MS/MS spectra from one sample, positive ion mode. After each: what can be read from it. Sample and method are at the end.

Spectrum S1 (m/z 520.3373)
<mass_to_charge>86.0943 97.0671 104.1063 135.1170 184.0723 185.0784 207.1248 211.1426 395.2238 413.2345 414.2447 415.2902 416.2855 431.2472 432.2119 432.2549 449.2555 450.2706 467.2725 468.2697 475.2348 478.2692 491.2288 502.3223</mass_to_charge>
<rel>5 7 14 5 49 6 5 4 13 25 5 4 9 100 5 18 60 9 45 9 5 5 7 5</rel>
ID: [M+H]+ of LPC 18:2, C26H50NO7P (rule-based lipid annotation). tR 358 s.
Peaks:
104.1063: C5H14NO+
135.1170: C10H15+
184.0723: C5H15NO4P+

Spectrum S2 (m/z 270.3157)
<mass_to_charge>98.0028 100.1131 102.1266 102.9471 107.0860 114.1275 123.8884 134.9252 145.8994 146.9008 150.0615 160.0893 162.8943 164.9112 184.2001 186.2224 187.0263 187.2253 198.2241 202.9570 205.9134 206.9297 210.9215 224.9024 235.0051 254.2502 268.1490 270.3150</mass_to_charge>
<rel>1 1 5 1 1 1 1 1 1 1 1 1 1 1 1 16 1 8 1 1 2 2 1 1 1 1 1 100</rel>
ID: Ion formula C18H40N+; adduct and structure open. Class: Organonitrogen compounds. tR 320 s.
Peaks:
114.1275: C7H16N+ (loss of C11H24)
186.2224: C12H28N+ (loss of C6H12)
270.3150: C18H40N+ (precursor)

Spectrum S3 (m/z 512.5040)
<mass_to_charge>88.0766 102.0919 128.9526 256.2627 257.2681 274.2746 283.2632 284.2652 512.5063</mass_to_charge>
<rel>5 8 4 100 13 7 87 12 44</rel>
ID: Ion formula C32H66NO3+; adduct and structure open. tR 403 s.
Peaks:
88.0766: C4H10NO+
102.0919: C5H12NO+
256.2627: C16H34NO+
274.2746: C16H36NO2+
283.2632: C18H35O2+
512.5063: C32H66NO3+ (precursor)

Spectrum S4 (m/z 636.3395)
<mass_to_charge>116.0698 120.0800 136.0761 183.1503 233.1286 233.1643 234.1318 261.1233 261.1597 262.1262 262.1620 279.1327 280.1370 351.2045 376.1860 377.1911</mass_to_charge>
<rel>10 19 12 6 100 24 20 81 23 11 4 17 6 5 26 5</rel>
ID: C34H46N5O7+; most likely C34H45N5O7 as [M+H]+. No structure assigned. tR 166 s.
Peaks:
116.0698: C5H10NO2+
120.0800: C8H10N+
136.0761: C8H10NO+
233.1286: C13H17N2O2+
233.1643: C14H21N2O+
261.1233: C14H17N2O3+
261.1597: C15H21N2O2+
376.1860: C19H26N3O5+
Possible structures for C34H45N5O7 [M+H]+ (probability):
CCC(C)C(NC(=O)C(N)Cc1ccccc1)C(=O)N1CCCC1C(=O)NC(Cc1ccc(O)cc1)C(=O)N1CCCC1C(=O)O (in silico) (7%)
CC(C)CC(NC(=O)C(N)Cc1ccccc1)C(=O)N1CCCC1C(=O)NC(Cc1ccc(O)cc1)C(=O)N1CCCC1C(=O)O (in silico) (5%)
something else (88%)

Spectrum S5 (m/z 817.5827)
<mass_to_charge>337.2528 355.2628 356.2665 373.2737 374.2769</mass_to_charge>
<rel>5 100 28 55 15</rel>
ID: Ion formula C48H81O10+; adduct and structure open. Class: Steroids and steroid derivatives. tR 287 s.
Peaks:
337.2528: C24H33O+
355.2628: C24H35O2+
373.2737: C24H37O3+
Possible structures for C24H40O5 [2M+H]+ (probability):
cholic acid, CC(CCC(=O)O)C1CCC2C3C(O)CC4CC(O)CCC4(C)C3CC(O)C12C (30%)
something else (70%)

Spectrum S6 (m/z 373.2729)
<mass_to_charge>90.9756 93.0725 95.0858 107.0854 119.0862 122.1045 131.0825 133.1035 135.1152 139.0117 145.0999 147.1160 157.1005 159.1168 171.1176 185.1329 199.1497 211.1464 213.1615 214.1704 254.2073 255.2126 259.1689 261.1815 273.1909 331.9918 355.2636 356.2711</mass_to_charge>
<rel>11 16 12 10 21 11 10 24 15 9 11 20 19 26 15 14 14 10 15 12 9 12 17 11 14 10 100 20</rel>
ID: Ion formula C24H37O3+; adduct and structure open. tR 334 s.
Peaks:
95.0858: C7H11+
107.0854: C8H11+
119.0862: C9H11+
147.1160: C11H15+
157.1005: C12H13+
159.1168: C12H15+
171.1176: C13H15+
185.1329: C14H17+ (loss of C10H20O3)
214.1704: C16H22+•
259.1689: C17H23O2+ (loss of C7H14O)
355.2636: C24H35O2+ (loss of H2O)
356.2711: C24H36O2+•

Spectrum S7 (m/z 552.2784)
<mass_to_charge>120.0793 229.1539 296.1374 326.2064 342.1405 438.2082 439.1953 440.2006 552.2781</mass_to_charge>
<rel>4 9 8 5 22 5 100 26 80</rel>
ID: C27H39N5NaO6+; most likely C27H39N5O6 as [M+Na]+. No structure assigned. Class: Polypeptides. tR 168 s.
Peaks:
120.0793: C6H11NNa+
229.1539: C11H21N2O3+
296.1374: C15H19N3NaO2+
552.2781: C27H39N5NaO6+ (precursor)
Possible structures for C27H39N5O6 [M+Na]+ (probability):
CCC(C)C(NC(=O)C1CCCN1C(=O)C(Cc1ccccc1)NC(=O)C1CCCN1C(=O)CN)C(=O)O (48%)
CC(C)CC(NC(=O)C1CCCN1C(=O)C(Cc1ccccc1)NC(=O)C1CCCN1C(=O)CN)C(=O)O (11%)
something else (41%)

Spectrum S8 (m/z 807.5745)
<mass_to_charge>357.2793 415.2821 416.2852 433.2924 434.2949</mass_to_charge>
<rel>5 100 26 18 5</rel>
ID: Ion formula C48H80NaO8+; adduct and structure open. tR 350 s.
Peaks:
357.2793: C24H37O2+

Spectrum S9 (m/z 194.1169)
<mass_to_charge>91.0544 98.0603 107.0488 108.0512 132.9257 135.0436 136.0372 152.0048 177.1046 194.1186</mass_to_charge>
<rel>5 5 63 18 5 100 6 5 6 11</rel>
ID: Ion formula C11H16NO2+; adduct and structure open. tR 345 s.
Peaks:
91.0544: C7H7+ (loss of C4H9NO2)
98.0603: C5H8NO+ (loss of C6H8O)
107.0488: C7H7O+ (loss of C4H9NO)
135.0436: C8H7O2+ (loss of C3H9N)
194.1186: C11H16NO2+ (precursor)
Possible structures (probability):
(4-carboxyphenyl)methyl-trimethylazanium, C[N+](C)(C)Cc1ccc(C(=O)O)cc1 as [M]+ (14%)
2-phenyl-2-(trimethylazaniumyl)acetate, C[N+](C)(C)C(C(=O)[O-])c1ccccc1 as [M+H]+ (3%)
C[N+](C)(C)CC(=O)c1ccc(O)cc1 as [M]+ (in silico) (3%)
something else (80%)

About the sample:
Acquired on: maXis
Study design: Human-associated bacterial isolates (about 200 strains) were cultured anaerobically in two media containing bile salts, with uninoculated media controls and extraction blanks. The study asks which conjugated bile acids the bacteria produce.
This injection: run type: medium control; time: 72 h anaerobic incubation; method: polar C18 reverse phase, positive ESI, maXis Q-ToF; extract: methanol; strain: Bifidobacterium longum subsp. longum 35B; medium: reinforced clostridial medium with bile salts
Project: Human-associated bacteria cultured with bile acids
